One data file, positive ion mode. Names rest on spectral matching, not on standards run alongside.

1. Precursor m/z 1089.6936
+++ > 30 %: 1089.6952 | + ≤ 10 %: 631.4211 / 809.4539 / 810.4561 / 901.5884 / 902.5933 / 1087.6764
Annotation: No confident match or formula. Retention 19.5 min.

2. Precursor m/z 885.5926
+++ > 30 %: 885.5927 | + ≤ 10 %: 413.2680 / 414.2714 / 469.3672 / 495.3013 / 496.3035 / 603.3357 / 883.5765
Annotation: No annotation. Retention 20.7 min.

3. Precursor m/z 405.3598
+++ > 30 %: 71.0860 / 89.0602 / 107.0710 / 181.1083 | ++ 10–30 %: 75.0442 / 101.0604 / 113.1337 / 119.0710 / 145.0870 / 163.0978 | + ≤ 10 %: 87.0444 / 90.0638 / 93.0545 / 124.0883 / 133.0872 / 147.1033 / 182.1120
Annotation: C23H49O5+; most likely C23H48O5 as [M+H]+. No structure assigned. Class: Glycerolipids. Retention 19.3 min.
Peak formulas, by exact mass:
71.0860 C5H11+
75.0442 C3H7O2+
101.0604 C5H9O2+
107.0710 C4H11O3+
113.1337 C8H17+
119.0710 C5H11O3+
145.0870 C7H13O3+
163.0978 C7H15O4+
181.1083 C7H17O5+
Chance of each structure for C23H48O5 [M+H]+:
0.09 CCCCCCCCCCCCCCCCOCC(O)COCCOCCO (in silico)
0.03 3-(3-hexadecoxy-2-methoxypropoxy)propane-1,2-diol, CCCCCCCCCCCCCCCCOCC(COCC(O)CO)OC
0.03 1-octoxy-3-[2-(2-octoxyethoxy)ethoxy]propan-2-ol, CCCCCCCCOCCOCCOCC(O)COCCCCCCCC
0.85 not listed

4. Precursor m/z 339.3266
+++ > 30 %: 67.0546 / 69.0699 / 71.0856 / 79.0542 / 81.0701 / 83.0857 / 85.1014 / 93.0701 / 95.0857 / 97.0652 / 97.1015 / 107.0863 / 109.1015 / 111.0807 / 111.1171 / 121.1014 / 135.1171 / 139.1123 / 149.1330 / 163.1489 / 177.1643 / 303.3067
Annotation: Ion formula C22H43O2+; adduct and structure open. Class: Fatty Acyls. Retention 19.7 min.
Peak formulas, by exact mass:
67.0546 C5H7+
69.0699 C5H9+
71.0856 C5H11+
79.0542 C6H7+
81.0701 C6H9+
83.0857 C6H11+
85.1014 C6H13+
93.0701 C7H9+
95.0857 C7H11+
97.0652 C6H9O+
97.1015 C7H13+
107.0863 C8H11+
109.1015 C8H13+
111.0807 C7H11O+
111.1171 C8H15+
121.1014 C9H13+
135.1171 C10H15+
139.1123 C9H15O+
149.1330 C11H17+
163.1489 C12H19+
177.1643 C13H21+
303.3067 C22H39+ (loss of 2 H2O)

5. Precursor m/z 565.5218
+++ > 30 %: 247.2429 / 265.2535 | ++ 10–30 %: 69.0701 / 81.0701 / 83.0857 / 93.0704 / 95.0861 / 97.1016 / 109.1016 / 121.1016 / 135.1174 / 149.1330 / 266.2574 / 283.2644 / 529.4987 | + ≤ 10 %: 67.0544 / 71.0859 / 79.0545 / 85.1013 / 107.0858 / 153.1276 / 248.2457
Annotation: Ion formula C36H69O4+; adduct and structure open. Class: Fatty Acyls. Retention 19.6 min.
Peak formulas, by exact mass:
67.0544 C5H7+
69.0701 C5H9+
71.0859 C5H11+
79.0545 C6H7+
81.0701 C6H9+
83.0857 C6H11+
85.1013 C6H13+
93.0704 C7H9+
95.0861 C7H11+
97.1016 C7H13+
107.0858 C8H11+
109.1016 C8H13+
121.1016 C9H13+
135.1174 C10H15+
149.1330 C11H17+
153.1276 C10H17O+
247.2429 C18H31+
265.2535 C18H33O+
283.2644 C18H35O2+
529.4987 C36H65O2+ (loss of 2 H2O)

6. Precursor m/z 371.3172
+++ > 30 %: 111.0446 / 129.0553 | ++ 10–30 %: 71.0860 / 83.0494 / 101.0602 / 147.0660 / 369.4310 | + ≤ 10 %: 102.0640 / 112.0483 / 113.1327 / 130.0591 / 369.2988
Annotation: [M+H]+ of Di(2-ethylhexyl) adipate (C22H42O4); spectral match. C(OC(=O)CCCCC(=O)OCC(CC)CCCC)C(CC)CCCC. (Fatty Acyls). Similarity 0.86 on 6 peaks. Retention 20.7 min.
Peak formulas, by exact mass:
71.0860 C5H11+
83.0494 C5H7O+
101.0602 C5H9O2+
111.0446 C6H7O2+
129.0553 C6H9O3+
147.0660 C6H11O4+

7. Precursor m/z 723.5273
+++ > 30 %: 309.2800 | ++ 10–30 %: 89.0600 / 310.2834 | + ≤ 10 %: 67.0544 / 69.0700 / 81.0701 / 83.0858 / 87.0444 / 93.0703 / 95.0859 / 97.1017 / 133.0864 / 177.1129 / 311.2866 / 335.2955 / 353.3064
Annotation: Ion formula C38H75O12+; adduct and structure open. Class: Fatty Acyls. Retention 19.9 min.
Peak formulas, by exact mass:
89.0600 C4H9O2+
133.0864 C6H13O3+
309.2800 C20H37O2+

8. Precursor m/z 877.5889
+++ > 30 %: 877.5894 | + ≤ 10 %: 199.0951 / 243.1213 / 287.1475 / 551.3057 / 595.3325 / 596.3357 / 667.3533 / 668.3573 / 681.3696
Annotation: Unassigned. Retention 20.0 min.

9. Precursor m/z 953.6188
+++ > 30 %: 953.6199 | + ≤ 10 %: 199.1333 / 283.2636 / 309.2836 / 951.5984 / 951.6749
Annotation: Unassigned. Retention 20.8 min.

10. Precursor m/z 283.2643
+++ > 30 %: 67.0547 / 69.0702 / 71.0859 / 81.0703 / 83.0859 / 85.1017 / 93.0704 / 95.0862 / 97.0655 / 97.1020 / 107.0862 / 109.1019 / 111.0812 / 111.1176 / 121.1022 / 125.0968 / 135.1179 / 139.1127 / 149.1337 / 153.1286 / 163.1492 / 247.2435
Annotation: Ion formula C18H35O2+; adduct and structure open. Retention 19.6 min.
Peak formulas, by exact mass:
67.0547 C5H7+
69.0702 C5H9+
71.0859 C5H11+
81.0703 C6H9+
83.0859 C6H11+
85.1017 C6H13+
93.0704 C7H9+
95.0862 C7H11+
97.0655 C6H9O+
97.1020 C7H13+
107.0862 C8H11+
109.1019 C8H13+
111.0812 C7H11O+
111.1176 C8H15+
121.1022 C9H13+
125.0968 C8H13O+
135.1179 C10H15+
139.1127 C9H15O+
149.1337 C11H17+
153.1286 C10H17O+
247.2435 C18H31+ (loss of 2 H2O)

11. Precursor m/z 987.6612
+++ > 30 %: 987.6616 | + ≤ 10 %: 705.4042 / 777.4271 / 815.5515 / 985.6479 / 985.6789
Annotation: No confident match or formula. Retention 20.9 min.

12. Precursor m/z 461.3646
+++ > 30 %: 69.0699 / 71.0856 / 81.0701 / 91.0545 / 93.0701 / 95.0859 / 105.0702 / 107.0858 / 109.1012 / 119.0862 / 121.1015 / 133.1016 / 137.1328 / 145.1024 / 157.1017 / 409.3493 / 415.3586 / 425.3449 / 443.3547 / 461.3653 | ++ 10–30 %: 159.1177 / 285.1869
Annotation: Ion formula C29H49O4+; adduct and structure open. Retention 19.2 min.
Peak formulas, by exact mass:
69.0699 C5H9+
71.0856 C5H11+
81.0701 C6H9+
91.0545 C7H7+
93.0701 C7H9+
95.0859 C7H11+
105.0702 C8H9+
107.0858 C8H11+
109.1012 C8H13+
119.0862 C9H11+
121.1015 C9H13+
133.1016 C10H13+
137.1328 C10H17+
145.1024 C11H13+
157.1017 C12H13+
159.1177 C12H15+
415.3586 C28H47O2+ (loss of CH2O2)
425.3449 C29H45O2+ (loss of 2 H2O)
443.3547 C29H47O3+ (loss of H2O)
461.3653 precursor
Chance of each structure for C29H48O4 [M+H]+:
0.07 CCC(CCC(C)C1CCC2C3=CC(O)C45CC(O)CCC4(C)C3(CCC21C)OO5)C(C)C (in silico)
0.05 CCC(CCC(C)C1CCC2(O)C3=CC(=O)C4CC(O)C(O)CC4(C)C3CCC12C)C(C)C
0.88 not listed

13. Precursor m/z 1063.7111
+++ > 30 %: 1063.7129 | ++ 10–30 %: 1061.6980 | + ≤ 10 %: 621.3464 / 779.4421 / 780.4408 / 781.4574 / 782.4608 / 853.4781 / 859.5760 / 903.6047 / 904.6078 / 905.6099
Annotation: Not annotated. Retention 20.5 min.

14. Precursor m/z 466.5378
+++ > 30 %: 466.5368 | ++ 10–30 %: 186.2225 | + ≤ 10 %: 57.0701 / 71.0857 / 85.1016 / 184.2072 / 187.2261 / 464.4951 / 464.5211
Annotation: Ion formula C32H68N+; adduct and structure open. Class: Organonitrogen compounds. Retention 21.9 min.
Peak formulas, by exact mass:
57.0701 C4H9+
71.0857 C5H11+
85.1016 C6H13+
184.2072 C12H26N+
186.2225 C12H28N+
466.5368 precursor

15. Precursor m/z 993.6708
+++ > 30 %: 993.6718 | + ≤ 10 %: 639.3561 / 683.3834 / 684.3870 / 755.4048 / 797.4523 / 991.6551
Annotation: No confident match or formula. Retention 21.4 min.

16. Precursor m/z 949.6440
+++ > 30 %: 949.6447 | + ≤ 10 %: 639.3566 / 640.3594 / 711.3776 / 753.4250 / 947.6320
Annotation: No annotation. Retention 21.3 min.

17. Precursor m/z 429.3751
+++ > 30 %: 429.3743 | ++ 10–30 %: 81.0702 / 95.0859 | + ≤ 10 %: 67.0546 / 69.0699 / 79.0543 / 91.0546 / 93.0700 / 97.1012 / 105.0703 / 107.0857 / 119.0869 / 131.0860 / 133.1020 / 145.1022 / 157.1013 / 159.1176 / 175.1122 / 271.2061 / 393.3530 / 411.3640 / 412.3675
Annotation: C29H49O2+; most likely C29H48O2 as [M+H]+. No structure assigned. Class: Steroids and steroid derivatives. Retention 21.9 min.
Peak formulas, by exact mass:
67.0546 C5H7+
69.0699 C5H9+
79.0543 C6H7+
81.0702 C6H9+
91.0546 C7H7+
93.0700 C7H9+
95.0859 C7H11+
97.1012 C7H13+
105.0703 C8H9+
107.0857 C8H11+
119.0869 C9H11+
131.0860 C10H11+
133.1020 C10H13+
145.1022 C11H13+
157.1013 C12H13+
159.1176 C12H15+
175.1122 C12H15O+
271.2061 C19H27O+
393.3530 C29H45+ (loss of 2 H2O)
411.3640 C29H47O+ (loss of H2O)
429.3743 precursor
Chance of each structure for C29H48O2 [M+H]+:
0.46 CCC(CCC(C)C1CCC2C3C(=O)C=C4CC(O)CCC4(C)C3CCC12C)C(C)C
0.08 Stigmastane-3,6-dione, CCC(CCC(C)C1CCC2C3CC(=O)C4CC(=O)CCC4(C)C3CCC12C)C(C)C
0.04 CCC(CCC(C)C1CCC2C3C(C=O)=C4CC(O)CCC4(C)C3CCC12C)C(C)C
0.03 CCC(CCC(C)C1CCC2C3C(=O)C(=O)C4CCCCC4(C)C3CCC12C)C(C)C
0.39 not listed

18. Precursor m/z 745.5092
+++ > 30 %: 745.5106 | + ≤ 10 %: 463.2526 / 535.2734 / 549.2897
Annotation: C38H74NaO12+; most likely C38H74O12 as [M+Na]+. No structure assigned. This ion alone may not settle the call. Retention 19.9 min.
Peak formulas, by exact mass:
463.2526 C20H40NaO10+
535.2734 C23H44NaO12+
549.2897 C24H46NaO12+
745.5106 precursor

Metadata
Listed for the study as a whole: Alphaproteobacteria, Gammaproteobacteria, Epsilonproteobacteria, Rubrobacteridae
MS platform: maXis
Run details: material: bacterial cells; extract: acetone extract of biomass; method: C18 reversed phase, positive ESI, maXis QToF
Study: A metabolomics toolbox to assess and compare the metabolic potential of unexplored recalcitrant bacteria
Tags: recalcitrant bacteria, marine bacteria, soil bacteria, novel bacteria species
